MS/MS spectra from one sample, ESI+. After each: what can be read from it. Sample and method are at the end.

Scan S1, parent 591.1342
295.0604 358 (C17H11O5+) / 307.0604 189 (C18H11O5+) / 323.0555 193 (C18H11O6+) / 325.0703 150 (C18H13O6+) / 339.0513 37 / 349.0706 331 (C20H13O6+) / 353.0657 332 (C19H13O7+) / 361.0714 318 (C21H13O6+) / 377.0654 92 (C21H13O7+) / 379.0817 842 (C21H15O7+) / 391.0803 69 (C22H15O7+) / 396.1384 68 / 397.0935 51 (C21H17O8+) / 407.0770 140 (C22H15O8+) / 409.0922 215 (C22H17O8+) / 419.0799 75 / 421.0943 87 / 423.1116 37 / 437.0885 51 (C23H17O9+) / 439.1029 180 (C23H19O9+) / 459.0956 62 / 463.1024 228 (C25H19O9+) / 471.0927 505 (C23H19O11+) / 473.1091 68 (C23H21O11+) / 483.0927 389 (C24H19O11+) / 487.0999 37 / 493.1160 76 / 501.1042 139 (C24H21O12+ loss of C3H6O3) / 505.1108 74 / 523.1246 100 / 525.1037 826 (C26H21O12+ loss of CH6O3) / 537.1022 224 (C27H21O12+ loss of 3 H2O) / 541.1351 64 / 555.1139 999 (C27H23O13+ loss of 2 H2O) / 573.1233 269 (C27H25O14+ loss of H2O) / 591.1298 79 (C27H27O15+ (precursor))
Interpretation: Ion C27H27O15+, likely [M+H]+ of C27H26O15; structure open. RT = 275 s

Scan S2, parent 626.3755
60.0453 125 (C2H6NO+) / 73.0292 74 (C3H5O2+) / 85.0291 57 (C4H5O2+) / 115.0394 48 (C5H7O3+) / 133.0497 39 / 278.2478 35 / 296.2587 87 (C18H34NO2+) / 314.2691 224 (C18H36NO3+) / 332.2797 999 (C18H38NO4+) / 374.2905 48 (C20H40NO5+) / 464.3224 100 (C23H46NO8+) / 476.3211 32 / 494.3329 294 (C24H48NO9+) / 626.3750 542 (C29H56NO13+ (precursor))
Interpretation: Ion C29H56NO13+, likely [M+H]+ of C29H55NO13; structure open. RT = 278 s

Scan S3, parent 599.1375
143.0317 190 (C4H8NaO4+) / 167.0709 28 (C9H11O3+) / 205.0864 54 (C12H13O3+) / 206.0895 47 / 319.0577 94 (C17H12NaO5+) / 320.0661 140 (C17H13NaO5+•) / 334.0455 35 / 335.0519 147 (C17H12NaO6+) / 347.0527 86 (C18H12NaO6+) / 348.0600 118 (C18H13NaO6+•) / 375.0468 41 (C19H12NaO7+) / 377.0632 49 (C19H14NaO7+) / 387.0484 46 (C20H12NaO7+) / 390.0718 39 / 400.0569 45 / 407.0728 56 (C20H16NaO8+) / 419.0749 48 (C21H16NaO8+) / 437.0836 35 (C21H18NaO9+) / 447.0687 49 (C22H16NaO9+) / 449.0841 32 (C22H18NaO9+) / 461.0873 71 (C25H17O9+) / 468.1023 70 (C22H21NaO10+•) / 478.0883 186 / 479.0959 420 (C23H20NaO10+) / 491.0930 28 / 495.0920 32 / 496.0983 329 (C23H21NaO11+•) / 497.1055 413 (C23H22NaO11+) / 500.0892 30 / 507.0919 66 / 509.1038 84 / 537.0998 34 (C25H22NaO12+ loss of C2H6O2) / 545.1064 33 / 563.1154 140 / 581.1269 459 (C27H26NaO13+ loss of H2O) / 599.1380 999 (C27H28NaO14+ (precursor))
Interpretation: Ion C27H28NaO14+, likely [M+Na]+ of C27H28O14; structure open. RT = 279 s

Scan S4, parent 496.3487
74.0608 40 (C3H8NO+) / 85.0291 46 (C4H5O2+) / 298.2744 42 (C18H36NO2+) / 316.2849 230 (C18H38NO3+) / 334.2953 999 (C18H40NO4+) / 478.3376 38 / 496.3487 914 (C24H50NO9+ (precursor))
Interpretation: Level 4: C24H50NO9+. RT = 281 s

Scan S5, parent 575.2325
177.0547 30 / 185.0424 51 (C6H10NaO5+) / 251.1255 678 (C12H20NaO4+) / 413.1783 999 (C18H30NaO9+) / 575.2316 398 (C24H40NaO14+ (precursor))
Interpretation: Ion C24H40NaO14+, likely [M+Na]+ of C24H40O14; structure open. RT = 281 s

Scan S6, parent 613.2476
175.1483 46 (C13H19+) / 359.0948 91 (C13H20NaO10+) / 377.1053 226 (C13H22NaO11+) / 403.0856 51 (C14H20NaO12+) / 421.0954 999 (C14H22NaO13+) / 527.2487 36 / 551.2490 59 (C26H40NaO11+ loss of CH2O3) / 569.2573 367 (C26H42NaO12+ loss of CO2) / 595.2346 87 (C27H40NaO13+ loss of H2O) / 613.2465 789 (C27H42NaO14+ (precursor))
Interpretation: Ion C27H42NaO14+, likely [M+Na]+ of C27H42O14; structure open. RT = 289 s

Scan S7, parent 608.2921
85.0290 33 / 97.0287 40 (C5H5O2+) / 105.0187 41 (C3H5O4+) / 105.0703 53 (C8H9+) / 115.0394 32 / 119.0858 113 (C9H11+) / 127.0391 66 (C6H7O3+) / 133.1013 116 (C10H13+) / 135.1171 41 (C10H15+) / 145.0497 36 / 175.1483 999 (C13H19+) / 193.1590 44 (C13H21O+)
Interpretation: Ion C27H46NO14+, likely [M+NH4]+ of C27H42O14; structure open. RT = 290 s

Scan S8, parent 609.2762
61.0292 116 (C2H5O2+) / 69.0344 41 (C4H5O+) / 81.0343 38 / 81.0706 62 (C6H9+) / 85.0290 265 (C4H5O2+) / 91.0397 271 (C3H7O3+) / 97.0288 222 (C5H5O2+) / 99.0449 46 (C5H7O2+) / 105.0705 79 (C8H9+) / 109.0287 76 (C6H5O2+) / 119.0863 39 / 121.1015 63 (C9H13+) / 123.1171 65 (C9H15+) / 126.0549 35 / 127.0392 213 (C6H7O3+) / 145.0496 130 (C6H9O4+) / 147.1170 299 (C11H15+) / 165.1275 339 (C11H17O+) / 175.1485 48 (C13H19+) / 176.1520 37 / 183.0655 106 (C9H11O4+) / 183.1385 124 (C11H19O2+) / 193.1221 75 (C12H17O2+) / 201.0758 76 (C9H13O5+) / 219.1020 223 (C13H15O3+) / 229.1433 251 (C12H21O4+) / 267.1594 396 (C15H23O4+) / 285.1698 734 (C15H25O5+) / 301.0710 999 (C16H13O6+) / 309.1701 44 (C17H25O5+) / 313.1668 66 / 327.1809 61 (C17H27O6+) / 393.1917 50 / 411.2017 75 (C21H31O8+) / 429.2133 182 (C21H33O9+) / 609.2789 77 (C27H45O15+ (precursor))
Interpretation: Ion formula C27H45O15+; adduct and structure open. RT = 291 s

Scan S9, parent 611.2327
231.1354 32 (C13H20NaO2+) / 359.0953 67 (C13H20NaO10+) / 377.1059 62 (C13H22NaO11+) / 385.0767 29 (C16H17O11+) / 403.0849 80 (C14H20NaO12+) / 421.0962 98 (C14H22NaO13+) / 507.2210 25 (C24H36NaO10+) / 525.2314 106 (C24H38NaO11+ loss of C3H2O3) / 567.2419 563 (C26H40NaO12+ loss of CO2) / 611.2312 999 (C27H40NaO14+ (precursor))
Interpretation: Ion C27H40NaO14+, likely [M+Na]+ of C27H40O14; structure open. RT = 298 s.
Structure candidates for C27H40O14 [M+Na]+, most likely first: 0.20 CC1=CC(=O)CC(C)(C)C1C=CC(C)OC1OC(COC(=O)CC(=O)O)C(O)C(O)C1OC1OCC(O)(CO)C1O (in silico); 0.80 other

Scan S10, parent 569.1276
113.0211 40 (C3H6NaO3+) / 177.0550 49 (C10H9O3+) / 306.0509 23 / 319.0572 88 (C17H12NaO5+) / 320.0651 125 (C17H13NaO5+•) / 334.0446 24 / 335.0524 128 (C17H12NaO6+) / 347.0524 85 (C18H12NaO6+) / 348.0608 109 (C18H13NaO6+•) / 375.0487 54 (C19H12NaO7+) / 377.0647 34 / 380.0493 23 / 401.0651 28 / 405.0576 26 (C20H14NaO8+) / 407.0739 36 (C20H16NaO8+) / 418.0658 26 / 431.0751 42 / 437.0845 25 (C21H18NaO9+) / 438.0924 79 (C21H19NaO9+•) / 447.0679 36 (C22H16NaO9+) / 448.0783 135 / 449.0851 217 (C22H18NaO9+) / 465.0795 44 (C22H18NaO10+) / 466.0875 493 (C22H19NaO10+•) / 467.0953 307 (C22H20NaO10+) / 470.0847 20 / 477.0788 40 (C23H18NaO10+ loss of C3H8O3) / 479.0952 46 (C23H20NaO10+ loss of C3H6O3) / 491.1018 20 / 507.0872 30 / 509.1047 78 (C24H22NaO11+ loss of C2H4O2) / 515.0917 32 / 525.0988 19 / 533.1071 119 / 551.1171 372 (C26H24NaO12+ loss of H2O) / 569.1273 999 (C26H26NaO13+ (precursor))
Interpretation: Ion C26H26NaO13+, likely [M+Na]+ of C26H26O13; structure open. RT = 303 s

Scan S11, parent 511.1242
127.0391 50 (C6H7O3+) / 295.0597 222 (C17H11O5+) / 307.0605 290 (C18H11O5+) / 323.0546 59 (C18H11O6+) / 325.0714 122 (C18H13O6+) / 333.0779 59 / 335.0546 59 (C19H11O6+) / 337.0702 57 (C19H13O6+) / 345.0763 40 (C21H13O5+) / 349.0713 132 (C20H13O6+) / 351.0875 55 (C20H15O6+) / 353.0658 95 (C19H13O7+) / 361.0706 300 (C21H13O6+) / 363.0874 124 (C21H15O6+) / 367.0823 83 (C20H15O7+) / 373.0706 147 (C22H13O6+) / 375.0870 53 (C22H15O6+) / 379.0815 499 (C21H15O7+) / 389.0677 55 (C22H13O7+) / 391.0812 999 (C22H15O7+) / 403.0809 80 (C23H15O7+) / 407.0768 180 (C22H15O8+) / 409.0919 619 (C22H17O8+) / 419.0729 56 / 421.0941 182 / 427.1035 70 (C22H19O9+ loss of C4H4O2) / 429.0970 72 (C25H17O7+ loss of CH6O4) / 431.0760 72 (C24H15O8+ loss of C2H8O3) / 433.0921 67 (C24H17O8+ loss of C2H6O3) / 439.1024 93 (C23H19O9+ loss of C3H4O2) / 447.1088 147 (C25H19O8+ loss of CH2O2 + H2O) / 457.0904 105 / 465.1200 60 (C25H21O9+ loss of CH2O2) / 475.1034 349 (C26H19O9+ loss of 2 H2O) / 493.1137 717 (C26H21O10+ loss of H2O) / 511.1213 466 (C26H23O11+ (precursor))
Interpretation: Ion formula C26H23O11+; adduct and structure open. May be an in-source fragment. RT = 303 s

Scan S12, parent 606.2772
85.0290 52 (C4H5O2+) / 97.0289 74 (C5H5O2+) / 105.0188 78 (C3H5O4+) / 115.0394 78 (C5H7O3+) / 127.0391 82 (C6H7O3+) / 131.0857 32 / 133.0495 42 (C5H9O4+) / 133.1013 219 (C10H13+) / 145.0495 60 (C6H9O4+) / 150.0758 45 (C5H12NO4+) / 173.1327 322 (C13H17+) / 175.1483 48 (C13H19+) / 191.1432 999 (C13H19O+) / 209.1534 35 / 231.0508 42 (C9H11O7+) / 327.0721 35 / 426.3230 50
Interpretation: Ion C27H44NO14+, likely [M+NH4]+ of C27H40O14; structure open. RT = 310 s

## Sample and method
Organism: Mucuna pruriens
MS platform: Orbitrap Fusion
Setting: botanical garden, adult live plants
Material: leaf
Title: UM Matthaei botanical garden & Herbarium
Keywords: Plant peptides
Repository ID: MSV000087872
